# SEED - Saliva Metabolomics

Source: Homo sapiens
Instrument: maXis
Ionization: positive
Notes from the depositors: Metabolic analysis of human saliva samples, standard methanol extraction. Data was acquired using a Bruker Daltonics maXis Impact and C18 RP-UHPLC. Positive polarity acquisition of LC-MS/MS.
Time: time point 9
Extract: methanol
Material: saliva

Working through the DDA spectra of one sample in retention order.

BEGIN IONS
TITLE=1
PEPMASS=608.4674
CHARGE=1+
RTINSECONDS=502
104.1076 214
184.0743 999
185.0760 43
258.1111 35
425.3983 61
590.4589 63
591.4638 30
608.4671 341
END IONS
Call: lysophosphatidylcholine; LPC 24:0; C32H66NO7P; [M+H]+.
Peaks: 608.4671 precursor | 590.4589 C32H65NO6P+ (loss of H2O) | 425.3983 C27H53O3+ (loss of C5H14NO4P) | 184.0743 C5H15NO4P+ | 104.1076 C5H14NO+

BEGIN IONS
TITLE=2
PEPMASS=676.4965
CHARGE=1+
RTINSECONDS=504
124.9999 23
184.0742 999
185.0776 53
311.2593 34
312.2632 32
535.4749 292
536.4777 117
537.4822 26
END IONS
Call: Composition C36H71NO8P+; not identified further. Likely class: Glycerophospholipids.
Peaks: 535.4749 C34H63O4+ (loss of C2H8NO4P) | 184.0742 C5H15NO4P+

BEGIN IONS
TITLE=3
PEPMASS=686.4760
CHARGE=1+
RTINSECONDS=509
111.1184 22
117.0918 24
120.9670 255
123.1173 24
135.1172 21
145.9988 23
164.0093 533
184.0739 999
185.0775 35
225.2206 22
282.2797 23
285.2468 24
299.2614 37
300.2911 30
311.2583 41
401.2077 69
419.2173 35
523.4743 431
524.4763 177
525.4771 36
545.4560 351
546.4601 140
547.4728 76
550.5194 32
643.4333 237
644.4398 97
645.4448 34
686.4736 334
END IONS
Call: Composition C35H70NNaO8P+; not identified further. Likely class: Glycerophospholipids.
Peaks: 686.4736 precursor | 643.4333 C33H65NaO8P+ (loss of C2H5N) | 547.4728 C33H64NaO4+ (loss of C2H6NO4P) | 545.4560 C33H62NaO4+ (loss of C2H8NO4P) | 401.2077 C18H35NaO6P+ | 164.0093 C2H8NNaO4P+

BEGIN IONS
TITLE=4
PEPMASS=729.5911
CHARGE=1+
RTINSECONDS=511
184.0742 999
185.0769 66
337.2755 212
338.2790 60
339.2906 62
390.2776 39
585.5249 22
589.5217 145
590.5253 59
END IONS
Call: Fragments are those of a sphingomyelin. Mass fits SM 36:2;O2, C41H81N2O6P, as [M+H]+.
Peaks: 339.2906 C21H39O3+ | 184.0742 C5H15NO4P+

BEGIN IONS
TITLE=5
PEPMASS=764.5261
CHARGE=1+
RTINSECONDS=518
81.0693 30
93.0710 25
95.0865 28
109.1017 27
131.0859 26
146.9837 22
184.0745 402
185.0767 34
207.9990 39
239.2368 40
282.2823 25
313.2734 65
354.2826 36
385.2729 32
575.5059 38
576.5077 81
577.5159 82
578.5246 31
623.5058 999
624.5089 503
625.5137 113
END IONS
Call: Composition C43H75NO8P+; not identified further. Likely class: Glycerophospholipids.
Peaks: 623.5058 C41H67O4+ (loss of C2H8NO4P) | 313.2734 C19H37O3+ | 239.2368 C16H31O+ | 184.0745 C5H15NO4P+

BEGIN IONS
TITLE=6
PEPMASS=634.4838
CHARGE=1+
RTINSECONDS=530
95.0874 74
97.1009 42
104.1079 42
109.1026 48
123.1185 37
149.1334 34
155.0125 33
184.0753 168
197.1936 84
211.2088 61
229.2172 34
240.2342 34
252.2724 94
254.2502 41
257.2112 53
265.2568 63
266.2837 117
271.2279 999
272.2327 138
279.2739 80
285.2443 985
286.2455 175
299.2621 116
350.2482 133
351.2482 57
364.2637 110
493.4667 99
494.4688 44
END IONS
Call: Composition C34H69NO7P+; not identified further. Likely class: Glycerophospholipids.
Peaks: 493.4667 C32H61O3+ (loss of C2H8NO4P) | 364.2637 C18H39NO4P+ | 350.2482 C17H37NO4P+ | 299.2621 C21H33N+• | 285.2443 C17H33O3+ | 271.2279 C16H31O3+ | 266.2837 C18H36N+ | 257.2112 C15H29O3+ | 254.2502 C16H32NO+ | 109.1026 C8H13+ | 104.1079 C5H14NO+ | 97.1009 C7H13+

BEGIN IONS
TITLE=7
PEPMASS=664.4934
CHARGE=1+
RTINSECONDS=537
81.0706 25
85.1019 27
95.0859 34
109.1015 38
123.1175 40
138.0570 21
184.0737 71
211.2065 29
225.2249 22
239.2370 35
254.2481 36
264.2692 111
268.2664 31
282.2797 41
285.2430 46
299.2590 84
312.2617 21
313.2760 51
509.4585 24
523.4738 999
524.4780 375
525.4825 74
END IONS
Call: Composition C35H71NO8P+; not identified further. Likely class: Glycerophospholipids.
Peaks: 523.4738 C33H63O4+ (loss of C2H8NO4P) | 313.2760 C19H37O3+ | 299.2590 C18H35O3+ | 285.2430 C17H33O3+ | 282.2797 C18H36NO+ | 264.2692 C18H34N+ | 184.0737 C5H15NO4P+

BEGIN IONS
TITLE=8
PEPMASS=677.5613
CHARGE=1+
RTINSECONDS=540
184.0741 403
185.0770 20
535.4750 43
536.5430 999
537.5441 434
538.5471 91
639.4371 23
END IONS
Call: Composition C37H78N2O6P+; not identified further. Likely class: Organic phosphoric acids and derivatives.
Peaks: 536.5430 C35H70NO2+ (loss of C2H8NO4P) | 184.0741 C5H15NO4P+
